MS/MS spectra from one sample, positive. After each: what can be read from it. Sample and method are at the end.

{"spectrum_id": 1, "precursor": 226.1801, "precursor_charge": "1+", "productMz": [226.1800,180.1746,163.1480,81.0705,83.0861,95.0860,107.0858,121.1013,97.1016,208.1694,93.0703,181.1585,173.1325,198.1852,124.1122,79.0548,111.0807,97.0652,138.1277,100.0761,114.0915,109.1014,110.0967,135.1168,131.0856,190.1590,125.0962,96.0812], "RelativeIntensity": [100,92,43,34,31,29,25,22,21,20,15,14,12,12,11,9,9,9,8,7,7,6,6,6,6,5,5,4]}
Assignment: The ion is C13H24NO2+. Observed at 7.4 min.
Peaks:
- m/z 226.1800 C13H24NO2+ (precursor)
- m/z 208.1694 C13H22NO+ loss of H2O
- m/z 198.1852 C12H24NO+ loss of CO
- m/z 190.1590 C13H20N+ loss of 2 H2O
- m/z 181.1585 C12H21O+ loss of CH3NO
- m/z 180.1746 C12H22N+ loss of CH2O2
- m/z 173.1325 C13H17+ loss of 2 H2O + NH3
- m/z 163.1480 C12H19+ loss of CH5NO2
- m/z 138.1277 C9H16N+ loss of C4H8O2
- m/z 135.1168 C10H15+ loss of C3H9NO2
- m/z 131.0856 C10H11+ loss of C3H13NO2
- m/z 125.0962 C8H13O+
- m/z 124.1122 C8H14N+
- m/z 114.0915 C6H12NO+
- m/z 111.0807 C7H11O+
- m/z 110.0967 C7H12N+
- m/z 109.1014 C8H13+
- m/z 107.0858 C8H11+
- m/z 100.0761 C5H10NO+
- m/z 97.1016 C7H13+
- m/z 97.0652 C6H9O+
- m/z 96.0812 C6H10N+
- m/z 95.0860 C7H11+
- m/z 93.0703 C7H9+
- m/z 83.0861 C6H11+
- m/z 81.0705 C6H9+
- m/z 79.0548 C6H7+
Structure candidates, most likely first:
- 13-amino-13-oxotridecanoic acid, NC(=O)CCCCCCCCCCCC(=O)O as [M+H-H2O]+ (in silico) (0.09)
- azacyclotetradecane-2,14-dione, O=C1CCCCCCCCCCCC(=O)N1 as [M+H]+ (0.03)
- 12-(methylamino)-12-oxododecanoic acid, CNC(=O)CCCCCCCCCCC(=O)O as [M+H-H2O]+ (0.03)
- something else (0.85)

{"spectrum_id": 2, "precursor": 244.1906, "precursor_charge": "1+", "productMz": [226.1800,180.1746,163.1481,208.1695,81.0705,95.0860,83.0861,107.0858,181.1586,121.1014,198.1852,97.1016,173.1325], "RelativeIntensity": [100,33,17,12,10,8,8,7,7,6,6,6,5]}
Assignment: Ion C13H26NO3+, likely [M+H]+ of C13H25NO3; structure open. Class: Fatty Acyls. Observed at 7.4 min.
Peaks:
- m/z 226.1800 C13H24NO2+ loss of H2O
- m/z 208.1695 C13H22NO+ loss of 2 H2O
- m/z 198.1852 C12H24NO+ loss of CH2O2
- m/z 181.1586 C12H21O+ loss of CH5NO2
- m/z 180.1746 C12H22N+ loss of CH2O2 + H2O
- m/z 173.1325 C13H17+ loss of H9NO3
- m/z 163.1481 C12H19+ loss of CH7NO3
- m/z 107.0858 C8H11+
- m/z 97.1016 C7H13+
- m/z 95.0860 C7H11+
- m/z 83.0861 C6H11+
- m/z 81.0705 C6H9+
Structure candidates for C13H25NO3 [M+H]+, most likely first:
- 13-amino-13-oxotridecanoic acid, NC(=O)CCCCCCCCCCCC(=O)O (in silico) (0.21)
- something else (0.79)

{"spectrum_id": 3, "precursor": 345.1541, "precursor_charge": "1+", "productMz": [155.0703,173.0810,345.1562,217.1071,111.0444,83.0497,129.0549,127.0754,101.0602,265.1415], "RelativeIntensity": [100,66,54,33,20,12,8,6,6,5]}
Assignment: The ion is C16H25O8+. Observed at 7.6 min.
Peaks:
- m/z 345.1562 C16H25O8+ (precursor)
- m/z 217.1071 C10H17O5+
- m/z 173.0810 C8H13O4+
- m/z 155.0703 C8H11O3+
- m/z 129.0549 C6H9O3+
- m/z 127.0754 C7H11O2+
- m/z 111.0444 C6H7O2+
- m/z 101.0602 C5H9O2+
- m/z 83.0497 C5H7O+

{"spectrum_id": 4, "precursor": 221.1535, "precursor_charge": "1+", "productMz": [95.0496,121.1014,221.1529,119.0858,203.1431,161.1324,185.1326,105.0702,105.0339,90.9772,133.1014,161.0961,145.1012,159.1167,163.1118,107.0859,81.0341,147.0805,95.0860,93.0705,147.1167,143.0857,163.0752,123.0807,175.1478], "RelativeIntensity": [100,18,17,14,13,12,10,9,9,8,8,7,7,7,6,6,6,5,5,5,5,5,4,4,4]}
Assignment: The ion is C14H21O2+. Observed at 7.6 min.
Peaks:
- m/z 221.1529 C14H21O2+ (precursor)
- m/z 203.1431 C14H19O+ loss of H2O
- m/z 185.1326 C14H17+ loss of 2 H2O
- m/z 175.1478 C13H19+ loss of CH2O2
- m/z 163.1118 C11H15O+ loss of C3H6O
- m/z 163.0752 C10H11O2+ loss of C4H10
- m/z 161.1324 C12H17+ loss of C2H4O2
- m/z 161.0961 C11H13O+ loss of C3H8O
- m/z 159.1167 C12H15+ loss of C2H6O2
- m/z 147.1167 C11H15+ loss of C3H6O2
- m/z 147.0805 C10H11O+ loss of C4H10O
- m/z 145.1012 C11H13+ loss of C3H8O2
- m/z 143.0857 C11H11+ loss of C3H10O2
- m/z 133.1014 C10H13+ loss of C4H8O2
- m/z 123.0807 C8H11O+ loss of C6H10O
- m/z 119.0858 C9H11+
- m/z 107.0859 C8H11+
- m/z 105.0702 C8H9+
- m/z 105.0339 C7H5O+
- m/z 95.0860 C7H11+
- m/z 95.0496 C6H7O+
- m/z 93.0705 C7H9+
- m/z 81.0341 C5H5O+

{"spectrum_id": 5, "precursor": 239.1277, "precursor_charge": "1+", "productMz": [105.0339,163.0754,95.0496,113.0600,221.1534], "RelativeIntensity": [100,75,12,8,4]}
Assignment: Ion C13H19O4+, likely [M+H]+ of C13H18O4; structure open. Observed at 7.5 min.
Peaks:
- m/z 163.0754 C10H11O2+ loss of C3H8O2
- m/z 113.0600 C6H9O2+
- m/z 105.0339 C7H5O+
- m/z 95.0496 C6H7O+

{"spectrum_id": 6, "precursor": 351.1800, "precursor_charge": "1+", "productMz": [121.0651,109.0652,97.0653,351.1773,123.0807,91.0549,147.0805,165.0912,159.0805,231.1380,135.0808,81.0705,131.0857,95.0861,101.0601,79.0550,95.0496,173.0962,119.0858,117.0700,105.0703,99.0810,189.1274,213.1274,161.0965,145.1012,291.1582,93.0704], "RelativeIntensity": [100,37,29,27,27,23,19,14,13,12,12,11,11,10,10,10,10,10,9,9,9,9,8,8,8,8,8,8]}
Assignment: Ion C19H27O6+, likely [M+H]+ of C19H26O6; structure open. Observed at 7.1 min.
Peaks:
- m/z 351.1773 C19H27O6+ (precursor)
- m/z 231.1380 C15H19O2+
- m/z 213.1274 C15H17O+
- m/z 189.1274 C13H17O+
- m/z 173.0962 C12H13O+
- m/z 165.0912 C10H13O2+
- m/z 161.0965 C11H13O+
- m/z 159.0805 C11H11O+
- m/z 147.0805 C10H11O+
- m/z 145.1012 C11H13+
- m/z 135.0808 C9H11O+
- m/z 131.0857 C10H11+
- m/z 123.0807 C8H11O+
- m/z 121.0651 C8H9O+
- m/z 119.0858 C9H11+
- m/z 117.0700 C9H9+
- m/z 109.0652 C7H9O+
- m/z 105.0703 C8H9+
- m/z 101.0601 C5H9O2+
- m/z 99.0810 C6H11O+
- m/z 97.0653 C6H9O+
- m/z 95.0861 C7H11+
- m/z 95.0496 C6H7O+
- m/z 93.0704 C7H9+
- m/z 91.0549 C7H7+
- m/z 81.0705 C6H9+
- m/z 79.0550 C6H7+

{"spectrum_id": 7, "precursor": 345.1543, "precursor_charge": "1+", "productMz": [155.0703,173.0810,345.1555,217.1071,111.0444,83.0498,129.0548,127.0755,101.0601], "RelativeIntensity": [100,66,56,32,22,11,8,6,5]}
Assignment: The ion is C16H25O8+. Observed at 7.5 min.
Peaks:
- m/z 345.1555 C16H25O8+ (precursor)
- m/z 217.1071 C10H17O5+
- m/z 173.0810 C8H13O4+
- m/z 155.0703 C8H11O3+
- m/z 129.0548 C6H9O3+
- m/z 127.0755 C7H11O2+
- m/z 111.0444 C6H7O2+
- m/z 101.0601 C5H9O2+
- m/z 83.0498 C5H7O+

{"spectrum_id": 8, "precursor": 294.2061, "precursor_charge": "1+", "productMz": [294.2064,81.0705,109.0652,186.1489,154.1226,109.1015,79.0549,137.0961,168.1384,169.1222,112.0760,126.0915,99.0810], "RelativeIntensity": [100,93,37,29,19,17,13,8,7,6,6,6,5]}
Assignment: The ion is C17H28NO3+. Observed at 7.6 min.
Peaks:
- m/z 294.2064 C17H28NO3+ (precursor)
- m/z 186.1489 C10H20NO2+
- m/z 169.1222 C10H17O2+
- m/z 168.1384 C10H18NO+
- m/z 154.1226 C9H16NO+
- m/z 137.0961 C9H13O+
- m/z 126.0915 C7H12NO+
- m/z 112.0760 C6H10NO+
- m/z 109.1015 C8H13+
- m/z 109.0652 C7H9O+
- m/z 99.0810 C6H11O+
- m/z 81.0705 C6H9+
- m/z 79.0549 C6H7+

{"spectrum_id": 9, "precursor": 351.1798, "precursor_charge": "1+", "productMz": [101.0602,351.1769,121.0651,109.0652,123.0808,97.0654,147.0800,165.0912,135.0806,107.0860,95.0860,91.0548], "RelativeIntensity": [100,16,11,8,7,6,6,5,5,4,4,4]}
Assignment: Ion C19H27O6+, likely [M+H]+ of C19H26O6; structure open. Observed at 7.2 min.
Peaks:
- m/z 165.0912 C10H13O2+
- m/z 135.0806 C9H11O+
- m/z 123.0808 C8H11O+
- m/z 121.0651 C8H9O+
- m/z 109.0652 C7H9O+
- m/z 107.0860 C8H11+
- m/z 101.0602 C5H9O2+
- m/z 97.0654 C6H9O+
- m/z 95.0860 C7H11+
- m/z 91.0548 C7H7+
Structure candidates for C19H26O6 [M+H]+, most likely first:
- Trichothecene analogue, CC=CC(=O)OC1CC2OC3C=C(C)C(O)C4OCC2(O)C1(C)C34C (0.05)
- calonectrin, CC(=O)OCC12CCC(C)=CC1OC1C(OC(C)=O)CC2(C)C12CO2 (0.04)
- Alterchothecene A, CC=CC(=O)OC1CC2OC3C=C(C)C(=O)CC3(C)C1(C)C2(O)CO (0.03)
- something else (0.88)

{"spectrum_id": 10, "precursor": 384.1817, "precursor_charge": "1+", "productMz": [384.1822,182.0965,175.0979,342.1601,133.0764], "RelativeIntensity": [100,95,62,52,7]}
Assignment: Ion C23H22N5O+, likely [M+H]+ of C23H21N5O; structure open. Observed at 7.6 min.
Peaks:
- m/z 384.1822 C23H22N5O+ (precursor)
- m/z 182.0965 C13H12N+
- m/z 175.0979 C9H11N4+
- m/z 133.0764 C8H9N2+

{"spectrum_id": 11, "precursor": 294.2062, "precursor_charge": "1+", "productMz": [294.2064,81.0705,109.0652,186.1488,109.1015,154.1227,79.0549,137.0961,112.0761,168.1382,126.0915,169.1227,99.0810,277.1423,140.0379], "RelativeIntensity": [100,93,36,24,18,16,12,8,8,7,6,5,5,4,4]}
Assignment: The ion is C17H28NO3+. Observed at 7.5 min.
Peaks:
- m/z 294.2064 C17H28NO3+ (precursor)
- m/z 186.1488 C10H20NO2+
- m/z 169.1227 C10H17O2+
- m/z 168.1382 C10H18NO+
- m/z 154.1227 C9H16NO+
- m/z 137.0961 C9H13O+
- m/z 126.0915 C7H12NO+
- m/z 112.0761 C6H10NO+
- m/z 109.1015 C8H13+
- m/z 109.0652 C7H9O+
- m/z 99.0810 C6H11O+
- m/z 81.0705 C6H9+
- m/z 79.0549 C6H7+

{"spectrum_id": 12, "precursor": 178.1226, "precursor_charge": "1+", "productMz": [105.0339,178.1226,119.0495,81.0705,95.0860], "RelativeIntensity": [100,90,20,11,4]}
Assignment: The ion is C11H16NO+. Observed at 7.1 min.
Peaks:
- m/z 178.1226 C11H16NO+ (precursor)
- m/z 119.0495 C8H7O+ loss of C3H9N
- m/z 105.0339 C7H5O+ loss of C4H11N
- m/z 95.0860 C7H11+ loss of C4H5NO
- m/z 81.0705 C6H9+ loss of C5H7NO

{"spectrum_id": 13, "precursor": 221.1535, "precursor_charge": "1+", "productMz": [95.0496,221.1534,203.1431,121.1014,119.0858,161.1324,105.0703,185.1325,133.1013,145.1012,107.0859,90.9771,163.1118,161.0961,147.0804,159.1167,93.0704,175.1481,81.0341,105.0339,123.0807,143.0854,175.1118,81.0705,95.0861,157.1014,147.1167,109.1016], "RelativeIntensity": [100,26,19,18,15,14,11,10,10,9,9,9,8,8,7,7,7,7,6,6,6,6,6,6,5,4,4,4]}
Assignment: The ion is C14H21O2+. Observed at 7.5 min.
Peaks:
- m/z 221.1534 C14H21O2+ (precursor)
- m/z 203.1431 C14H19O+ loss of H2O
- m/z 185.1325 C14H17+ loss of 2 H2O
- m/z 175.1481 C13H19+ loss of CH2O2
- m/z 175.1118 C12H15O+ loss of C2H6O
- m/z 163.1118 C11H15O+ loss of C3H6O
- m/z 161.1324 C12H17+ loss of C2H4O2
- m/z 161.0961 C11H13O+ loss of C3H8O
- m/z 159.1167 C12H15+ loss of C2H6O2
- m/z 157.1014 C12H13+ loss of C2H8O2
- m/z 147.1167 C11H15+ loss of C3H6O2
- m/z 147.0804 C10H11O+ loss of C4H10O
- m/z 145.1012 C11H13+ loss of C3H8O2
- m/z 143.0854 C11H11+ loss of C3H10O2
- m/z 133.1013 C10H13+ loss of C4H8O2
- m/z 123.0807 C8H11O+ loss of C6H10O
- m/z 119.0858 C9H11+
- m/z 109.1016 C8H13+
- m/z 107.0859 C8H11+
- m/z 105.0703 C8H9+
- m/z 105.0339 C7H5O+
- m/z 95.0861 C7H11+
- m/z 95.0496 C6H7O+
- m/z 93.0704 C7H9+
- m/z 81.0705 C6H9+
- m/z 81.0341 C5H5O+

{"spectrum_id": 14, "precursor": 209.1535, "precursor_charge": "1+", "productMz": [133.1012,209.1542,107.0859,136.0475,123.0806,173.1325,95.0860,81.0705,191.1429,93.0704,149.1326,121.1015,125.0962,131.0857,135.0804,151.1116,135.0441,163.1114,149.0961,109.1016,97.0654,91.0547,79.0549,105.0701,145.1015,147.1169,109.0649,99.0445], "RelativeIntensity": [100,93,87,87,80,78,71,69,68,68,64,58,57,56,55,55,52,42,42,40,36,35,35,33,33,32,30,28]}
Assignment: The ion is C13H21O2+. Observed at 7.4 min.
Peaks:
- m/z 209.1542 C13H21O2+ (precursor)
- m/z 191.1429 C13H19O+ loss of H2O
- m/z 173.1325 C13H17+ loss of 2 H2O
- m/z 163.1114 C11H15O+ loss of C2H6O
- m/z 151.1116 C10H15O+ loss of C3H6O
- m/z 149.1326 C11H17+ loss of C2H4O2
- m/z 149.0961 C10H13O+ loss of C3H8O
- m/z 147.1169 C11H15+ loss of C2H6O2
- m/z 145.1015 C11H13+ loss of C2H8O2
- m/z 135.0804 C9H11O+ loss of C4H10O
- m/z 133.1012 C10H13+ loss of C3H8O2
- m/z 131.0857 C10H11+ loss of C3H10O2
- m/z 125.0962 C8H13O+ loss of C5H8O
- m/z 123.0806 C8H11O+ loss of C5H10O
- m/z 109.1016 C8H13+
- m/z 109.0649 C7H9O+
- m/z 107.0859 C8H11+
- m/z 105.0701 C8H9+
- m/z 99.0445 C5H7O2+
- m/z 97.0654 C6H9O+
- m/z 95.0860 C7H11+
- m/z 93.0704 C7H9+
- m/z 91.0547 C7H7+
- m/z 81.0705 C6H9+
- m/z 79.0549 C6H7+

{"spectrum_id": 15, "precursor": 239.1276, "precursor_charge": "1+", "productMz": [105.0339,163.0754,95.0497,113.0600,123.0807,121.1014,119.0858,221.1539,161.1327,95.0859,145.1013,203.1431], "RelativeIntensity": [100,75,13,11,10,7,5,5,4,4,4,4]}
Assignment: Ion C13H19O4+, likely [M+H]+ of C13H18O4; structure open. Observed at 7.4 min.
Peaks:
- m/z 163.0754 C10H11O2+ loss of C3H8O2
- m/z 161.1327 C12H17+ loss of CH2O4
- m/z 145.1013 C11H13+ loss of C2H6O4
- m/z 123.0807 C8H11O+
- m/z 119.0858 C9H11+
- m/z 113.0600 C6H9O2+
- m/z 105.0339 C7H5O+
- m/z 95.0859 C7H11+
- m/z 95.0497 C6H7O+

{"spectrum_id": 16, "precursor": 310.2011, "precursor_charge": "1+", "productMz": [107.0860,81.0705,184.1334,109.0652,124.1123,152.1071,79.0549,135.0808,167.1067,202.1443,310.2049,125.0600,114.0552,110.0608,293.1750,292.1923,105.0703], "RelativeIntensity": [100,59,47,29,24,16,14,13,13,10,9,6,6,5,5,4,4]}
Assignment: The ion is C17H28NO4+. Observed at 7.4 min.
Peaks:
- m/z 310.2049 C17H28NO4+ (precursor)
- m/z 293.1750 C17H25O4+ loss of NH3
- m/z 292.1923 C17H26NO3+ loss of H2O
- m/z 202.1443 C10H20NO3+
- m/z 184.1334 C10H18NO2+
- m/z 167.1067 C10H15O2+
- m/z 152.1071 C9H14NO+
- m/z 135.0808 C9H11O+
- m/z 125.0600 C7H9O2+
- m/z 124.1123 C8H14N+
- m/z 114.0552 C5H8NO2+
- m/z 110.0608 C6H8NO+
- m/z 109.0652 C7H9O+
- m/z 107.0860 C8H11+
- m/z 105.0703 C8H9+
- m/z 81.0705 C6H9+
- m/z 79.0549 C6H7+

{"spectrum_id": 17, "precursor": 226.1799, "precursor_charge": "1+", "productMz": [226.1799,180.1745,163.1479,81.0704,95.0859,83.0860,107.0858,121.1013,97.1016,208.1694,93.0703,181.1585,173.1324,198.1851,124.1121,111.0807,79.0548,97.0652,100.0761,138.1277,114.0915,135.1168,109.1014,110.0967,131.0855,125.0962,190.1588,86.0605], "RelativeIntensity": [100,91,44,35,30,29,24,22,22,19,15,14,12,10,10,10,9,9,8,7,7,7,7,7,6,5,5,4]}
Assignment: The ion is C13H24NO2+. Observed at 7.3 min.
Peaks:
- m/z 226.1799 C13H24NO2+ (precursor)
- m/z 198.1851 C12H24NO+ loss of CO
- m/z 190.1588 C13H20N+ loss of 2 H2O
- m/z 181.1585 C12H21O+ loss of CH3NO
- m/z 180.1745 C12H22N+ loss of CH2O2
- m/z 173.1324 C13H17+ loss of 2 H2O + NH3
- m/z 163.1479 C12H19+ loss of CH5NO2
- m/z 138.1277 C9H16N+ loss of C4H8O2
- m/z 135.1168 C10H15+ loss of C3H9NO2
- m/z 131.0855 C10H11+ loss of C3H13NO2
- m/z 125.0962 C8H13O+
- m/z 124.1121 C8H14N+
- m/z 114.0915 C6H12NO+
- m/z 111.0807 C7H11O+
- m/z 110.0967 C7H12N+
- m/z 109.1014 C8H13+
- m/z 107.0858 C8H11+
- m/z 100.0761 C5H10NO+
- m/z 97.1016 C7H13+
- m/z 97.0652 C6H9O+
- m/z 95.0859 C7H11+
- m/z 93.0703 C7H9+
- m/z 86.0605 C4H8NO+
- m/z 83.0860 C6H11+
- m/z 81.0704 C6H9+
- m/z 79.0548 C6H7+
Structure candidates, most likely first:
- 13-amino-13-oxotridecanoic acid, NC(=O)CCCCCCCCCCCC(=O)O as [M+H-H2O]+ (in silico) (0.09)
- azacyclotetradecane-2,14-dione, O=C1CCCCCCCCCCCC(=O)N1 as [M+H]+ (0.03)
- 12-(methylamino)-12-oxododecanoic acid, CNC(=O)CCCCCCCCCCC(=O)O as [M+H-H2O]+ (0.03)
- something else (0.85)

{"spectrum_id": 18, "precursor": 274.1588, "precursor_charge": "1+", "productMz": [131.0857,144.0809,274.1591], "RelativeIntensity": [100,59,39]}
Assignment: Ion C20H20N+, likely [M+H]+ of C20H19N; structure open. Observed at 7.0 min.
Peaks:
- m/z 274.1591 C20H20N+ (precursor)
- m/z 144.0809 C10H10N+
- m/z 131.0857 C10H11+

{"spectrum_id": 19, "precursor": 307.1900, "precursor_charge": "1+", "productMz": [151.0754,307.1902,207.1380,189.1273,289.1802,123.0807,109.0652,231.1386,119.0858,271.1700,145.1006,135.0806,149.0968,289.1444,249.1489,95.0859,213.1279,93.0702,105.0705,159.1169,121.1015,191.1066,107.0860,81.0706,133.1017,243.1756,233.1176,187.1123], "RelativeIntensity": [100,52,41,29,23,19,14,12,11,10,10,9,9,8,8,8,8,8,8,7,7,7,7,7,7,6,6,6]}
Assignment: The ion is C18H27O4+. Observed at 7.2 min.
Peaks:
- m/z 307.1902 C18H27O4+ (precursor)
- m/z 289.1802 C18H25O3+ loss of H2O
- m/z 271.1700 C18H23O2+ loss of 2 H2O
- m/z 249.1489 C15H21O3+ loss of C3H6O
- m/z 243.1756 C17H23O+ loss of CH2O2 + H2O
- m/z 233.1176 C14H17O3+ loss of C4H10O
- m/z 231.1386 C15H19O2+ loss of C3H8O2
- m/z 213.1279 C15H17O+ loss of C3H10O3
- m/z 207.1380 C13H19O2+
- m/z 191.1066 C12H15O2+
- m/z 189.1273 C13H17O+
- m/z 187.1123 C13H15O+
- m/z 159.1169 C12H15+
- m/z 151.0754 C9H11O2+
- m/z 149.0968 C10H13O+
- m/z 135.0806 C9H11O+
- m/z 133.1017 C10H13+
- m/z 123.0807 C8H11O+
- m/z 119.0858 C9H11+
- m/z 109.0652 C7H9O+
- m/z 107.0860 C8H11+
- m/z 105.0705 C8H9+
- m/z 95.0859 C7H11+
- m/z 93.0702 C7H9+
- m/z 81.0706 C6H9+

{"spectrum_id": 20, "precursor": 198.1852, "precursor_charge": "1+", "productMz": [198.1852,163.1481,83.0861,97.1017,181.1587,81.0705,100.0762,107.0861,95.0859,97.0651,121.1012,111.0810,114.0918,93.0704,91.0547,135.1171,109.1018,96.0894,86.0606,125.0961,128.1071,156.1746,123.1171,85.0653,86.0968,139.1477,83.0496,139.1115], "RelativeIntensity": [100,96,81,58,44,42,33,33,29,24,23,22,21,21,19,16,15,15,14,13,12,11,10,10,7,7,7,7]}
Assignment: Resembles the [M+H-H2O]+ spectrum of 3-hydroxylauric acid (CCCCCCCCCC(O)CC(=O)O, m/z 199.1693); the precursor differs by +HN -O. Ion formula C12H24NO+. Probably O replaced by NH (such as acid to amide); the site is not known. The link is tentative. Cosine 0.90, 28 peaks. Observed at 7.3 min.
Peaks:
- m/z 198.1852 C12H24NO+ (precursor)
- m/z 181.1587 C12H21O+ loss of NH3
- m/z 163.1481 C12H19+ loss of H2O + NH3
- m/z 139.1477 C10H19+ loss of C2H5NO
- m/z 139.1115 C9H15O+ loss of C3H9N
- m/z 135.1171 C10H15+ loss of C2H9NO
- m/z 128.1071 C7H14NO+ loss of C5H10
- m/z 125.0961 C8H13O+ loss of C4H11N
- m/z 123.1171 C9H15+ loss of C3H9NO
- m/z 114.0918 C6H12NO+ loss of C6H12
- m/z 111.0810 C7H11O+ loss of C5H13N
- m/z 109.1018 C8H13+ loss of C4H11NO
- m/z 107.0861 C8H11+ loss of C4H13NO
- m/z 100.0762 C5H10NO+ loss of C7H14
- m/z 97.1017 C7H13+
- m/z 97.0651 C6H9O+
- m/z 95.0859 C7H11+
- m/z 93.0704 C7H9+
- m/z 86.0606 C4H8NO+
- m/z 85.0653 C5H9O+
- m/z 83.0861 C6H11+
- m/z 83.0496 C5H7O+
- m/z 81.0705 C6H9+

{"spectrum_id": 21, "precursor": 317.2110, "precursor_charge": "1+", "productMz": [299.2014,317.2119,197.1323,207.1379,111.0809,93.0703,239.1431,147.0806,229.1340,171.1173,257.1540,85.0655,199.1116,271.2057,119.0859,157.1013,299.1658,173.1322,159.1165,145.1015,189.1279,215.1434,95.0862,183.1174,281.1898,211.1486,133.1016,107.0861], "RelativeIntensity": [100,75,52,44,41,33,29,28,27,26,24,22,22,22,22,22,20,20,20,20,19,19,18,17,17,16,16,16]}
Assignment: The ion is C20H29O3+. Observed at 7.2 min.
Peaks:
- m/z 317.2119 C20H29O3+ (precursor)
- m/z 299.2014 C20H27O2+ loss of H2O
- m/z 271.2057 C19H27O+ loss of CH2O2
- m/z 257.1540 C17H21O2+ loss of C3H8O
- m/z 239.1431 C17H19O+ loss of C3H10O2
- m/z 215.1434 C15H19O+
- m/z 211.1486 C16H19+
- m/z 207.1379 C13H19O2+
- m/z 199.1116 C14H15O+
- m/z 197.1323 C15H17+
- m/z 189.1279 C13H17O+
- m/z 183.1174 C14H15+
- m/z 173.1322 C13H17+
- m/z 171.1173 C13H15+
- m/z 159.1165 C12H15+
- m/z 157.1013 C12H13+
- m/z 147.0806 C10H11O+
- m/z 145.1015 C11H13+
- m/z 133.1016 C10H13+
- m/z 119.0859 C9H11+
- m/z 111.0809 C7H11O+
- m/z 107.0861 C8H11+
- m/z 95.0862 C7H11+
- m/z 93.0703 C7H9+
- m/z 85.0655 C5H9O+

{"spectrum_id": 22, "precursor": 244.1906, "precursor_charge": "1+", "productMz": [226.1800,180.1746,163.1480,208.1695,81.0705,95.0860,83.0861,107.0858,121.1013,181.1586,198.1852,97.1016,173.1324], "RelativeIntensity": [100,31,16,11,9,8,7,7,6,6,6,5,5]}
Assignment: Ion C13H26NO3+, likely [M+H]+ of C13H25NO3; structure open. Class: Fatty Acyls. Observed at 7.5 min.
Peaks:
- m/z 226.1800 C13H24NO2+ loss of H2O
- m/z 208.1695 C13H22NO+ loss of 2 H2O
- m/z 198.1852 C12H24NO+ loss of CH2O2
- m/z 181.1586 C12H21O+ loss of CH5NO2
- m/z 180.1746 C12H22N+ loss of CH2O2 + H2O
- m/z 173.1324 C13H17+ loss of H9NO3
- m/z 163.1480 C12H19+ loss of CH7NO3
- m/z 107.0858 C8H11+
- m/z 97.1016 C7H13+
- m/z 95.0860 C7H11+
- m/z 83.0861 C6H11+
- m/z 81.0705 C6H9+
Structure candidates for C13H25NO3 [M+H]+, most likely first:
- 13-amino-13-oxotridecanoic acid, NC(=O)CCCCCCCCCCCC(=O)O (in silico) (0.21)
- something else (0.79)

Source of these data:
Source given for the study: environmental samples
Acquired on: Q Exactive
Preparation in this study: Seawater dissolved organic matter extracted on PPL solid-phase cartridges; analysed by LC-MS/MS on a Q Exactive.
Run details: material: seawater dissolved organic matter (PPL extract); setting: coastal survey (MBHUI); extract: PPL solid phase extraction
Data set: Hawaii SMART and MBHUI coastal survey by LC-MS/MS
